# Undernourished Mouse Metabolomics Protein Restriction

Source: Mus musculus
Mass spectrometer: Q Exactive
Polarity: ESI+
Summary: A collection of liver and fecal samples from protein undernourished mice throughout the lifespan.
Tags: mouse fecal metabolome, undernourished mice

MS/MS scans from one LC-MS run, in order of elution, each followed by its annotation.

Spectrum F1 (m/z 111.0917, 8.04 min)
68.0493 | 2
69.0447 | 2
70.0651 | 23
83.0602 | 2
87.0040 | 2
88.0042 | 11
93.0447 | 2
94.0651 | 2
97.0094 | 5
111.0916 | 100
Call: Ion formula C6H11N2+; adduct and structure open.
Assigned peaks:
  111.0916 C6H11N2+ (precursor)
  94.0651 C6H8N+ (loss of NH3)
  83.0602 C4H7N2+ (loss of C2H4)
  70.0651 C4H8N+ (loss of C2H3N)
  69.0447 C3H5N2+ (loss of C3H6)
  68.0493 C4H6N+ (loss of C2H5N)

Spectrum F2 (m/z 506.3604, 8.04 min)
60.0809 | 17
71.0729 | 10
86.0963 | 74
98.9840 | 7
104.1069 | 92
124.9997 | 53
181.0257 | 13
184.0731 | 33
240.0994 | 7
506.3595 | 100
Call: Ion C26H53NO6P+, likely [M+H]+ of C26H52NO6P; structure open. Class: Glycerophospholipids.
Assigned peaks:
  506.3595 C26H53NO6P+ (precursor)
  240.0994 C8H19NO5P+
  184.0731 C5H15NO4P+
  181.0257 C5H10O5P+
  124.9997 C2H6O4P+
  104.1069 C5H14NO+
  98.9840 H4O4P+
  86.0963 C5H12N+
  60.0809 C3H10N+

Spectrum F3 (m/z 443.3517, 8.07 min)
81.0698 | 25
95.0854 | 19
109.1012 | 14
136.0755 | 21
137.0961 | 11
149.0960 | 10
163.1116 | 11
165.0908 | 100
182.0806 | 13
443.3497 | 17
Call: Ion formula C29H47O3+; adduct and structure open. Class: Prenol lipids.
Assigned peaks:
  443.3497 C29H47O3+ (precursor)
  165.0908 C10H13O2+
  163.1116 C11H15O+
  149.0960 C10H13O+
  137.0961 C9H13O+
  109.1012 C8H13+
  95.0854 C7H11+
  81.0698 C6H9+

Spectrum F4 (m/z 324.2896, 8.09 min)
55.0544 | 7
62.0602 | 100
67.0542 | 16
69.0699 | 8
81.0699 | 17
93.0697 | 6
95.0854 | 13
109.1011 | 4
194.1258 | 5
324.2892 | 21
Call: Lipid NAE 18:2 (C20H37NO2, [M+H]+); chains and positions are not fixed.
Assigned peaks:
  324.2892 C20H38NO2+ (precursor)
  109.1011 C8H13+
  95.0854 C7H11+
  93.0697 C7H9+
  81.0699 C6H9+
  69.0699 C5H9+
  67.0542 C5H7+
  62.0602 C2H8NO+
  55.0544 C4H7+

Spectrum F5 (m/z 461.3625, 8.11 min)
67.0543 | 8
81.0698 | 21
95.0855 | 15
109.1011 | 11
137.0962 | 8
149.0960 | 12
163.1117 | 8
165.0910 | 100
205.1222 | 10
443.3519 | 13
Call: Ion formula C29H49O4+; adduct and structure open. Class: Prenol lipids.
Assigned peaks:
  443.3519 C29H47O3+ (loss of H2O)
  205.1222 C13H17O2+
  165.0910 C10H13O2+
  163.1117 C11H15O+
  149.0960 C10H13O+
  137.0962 C9H13O+
  109.1011 C8H13+
  95.0855 C7H11+
  81.0698 C6H9+
  67.0543 C5H7+

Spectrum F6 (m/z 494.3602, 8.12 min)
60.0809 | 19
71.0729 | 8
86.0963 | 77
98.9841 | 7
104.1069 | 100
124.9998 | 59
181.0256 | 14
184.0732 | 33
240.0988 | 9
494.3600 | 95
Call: Lipid LPC O-17:1 (C25H52NO6P, [M+H]+); chains and positions are not fixed.
Assigned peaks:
  494.3600 C25H53NO6P+ (precursor)
  240.0988 C8H19NO5P+
  184.0732 C5H15NO4P+
  181.0256 C5H10O5P+
  124.9998 C2H6O4P+
  104.1069 C5H14NO+
  98.9841 H4O4P+
  86.0963 C5H12N+
  60.0809 C3H10N+

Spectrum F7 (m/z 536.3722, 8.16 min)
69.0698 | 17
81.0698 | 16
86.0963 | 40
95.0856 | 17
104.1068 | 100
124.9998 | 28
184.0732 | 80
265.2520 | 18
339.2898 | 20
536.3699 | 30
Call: Lipid: LPC 19:1 (C27H54NO7P, [M+H]+).
Assigned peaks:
  536.3699 C27H55NO7P+ (precursor)
  339.2898 C21H39O3+
  265.2520 C18H33O+
  184.0732 C5H15NO4P+
  124.9998 C2H6O4P+
  104.1068 C5H14NO+
  95.0856 C7H11+
  86.0963 C5H12N+
  81.0698 C6H9+
  69.0698 C5H9+

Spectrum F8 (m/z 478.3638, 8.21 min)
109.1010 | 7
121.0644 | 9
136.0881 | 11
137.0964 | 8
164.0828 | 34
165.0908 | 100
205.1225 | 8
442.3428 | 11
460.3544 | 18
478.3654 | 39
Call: Formula C27H47N3O4 ([M+H]+), rings plus double bonds: 6. No structure assigned.
Assigned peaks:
  478.3654 C27H48N3O4+ (precursor)
  460.3544 C27H46N3O3+ (loss of H2O)
  442.3428 C27H44N3O2+ (loss of 2 H2O)
  205.1225 C13H17O2+
  165.0908 C10H13O2+
  164.0828 C10H12O2+•
  137.0964 C9H13O+
  136.0881 C9H12O+•
  121.0644 C8H9O+
  109.1010 C8H13+

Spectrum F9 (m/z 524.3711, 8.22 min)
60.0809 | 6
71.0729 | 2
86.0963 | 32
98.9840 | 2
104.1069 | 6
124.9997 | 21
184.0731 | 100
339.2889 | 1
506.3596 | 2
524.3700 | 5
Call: LPC 18:0, C26H54NO7P, [M+H]+; lysophosphatidylcholine by its class-specific fragments.
Assigned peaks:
  524.3700 C26H55NO7P+ (precursor)
  184.0731 C5H15NO4P+
  124.9997 C2H6O4P+
  104.1069 C5H14NO+
  86.0963 C5H12N+
  60.0809 C3H10N+

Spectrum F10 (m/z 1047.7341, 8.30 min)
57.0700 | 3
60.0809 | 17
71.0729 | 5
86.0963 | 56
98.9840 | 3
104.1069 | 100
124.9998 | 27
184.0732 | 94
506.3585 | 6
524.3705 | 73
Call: Ion formula C52H109N2O14P2+; adduct and structure open. Class: Glycerophospholipids.
Assigned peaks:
  506.3585 C26H53NO6P+
  184.0732 C5H15NO4P+
  124.9998 C2H6O4P+
  104.1069 C5H14NO+
  86.0963 C5H12N+
  60.0809 C3H10N+

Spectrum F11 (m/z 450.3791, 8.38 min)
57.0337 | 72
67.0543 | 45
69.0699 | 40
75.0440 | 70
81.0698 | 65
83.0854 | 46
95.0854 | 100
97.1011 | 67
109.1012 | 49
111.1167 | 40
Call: Ion C24H52NO6+, likely [M+NH4]+ of C24H48O6; structure open. Class: Fatty Acyls.
Assigned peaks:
  111.1167 C8H15+
  109.1012 C8H13+
  97.1011 C7H13+
  95.0854 C7H11+
  83.0854 C6H11+
  81.0698 C6H9+
  75.0440 C3H7O2+
  69.0699 C5H9+
  67.0543 C5H7+
  57.0337 C3H5O+

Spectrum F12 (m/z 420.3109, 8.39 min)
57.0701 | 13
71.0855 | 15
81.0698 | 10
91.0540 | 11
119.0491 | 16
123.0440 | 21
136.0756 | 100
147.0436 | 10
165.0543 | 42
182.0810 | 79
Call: C25H41NO4, seen as [M+H]+. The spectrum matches Tyr-C16:0, C(c1ccc(O)cc1)C(NC(=O)CCCCCCCCCCCCCCC)C(=O)O (MSI level 2). Branching and double-bond position are not determined by this spectrum.
Assigned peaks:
  182.0810 C9H12NO3+
  165.0543 C9H9O3+
  147.0436 C9H7O2+
  136.0756 C8H10NO+
  123.0440 C7H7O2+
  119.0491 C8H7O+
  91.0540 C7H7+
  81.0698 C6H9+
  71.0855 C5H11+
  57.0701 C4H9+
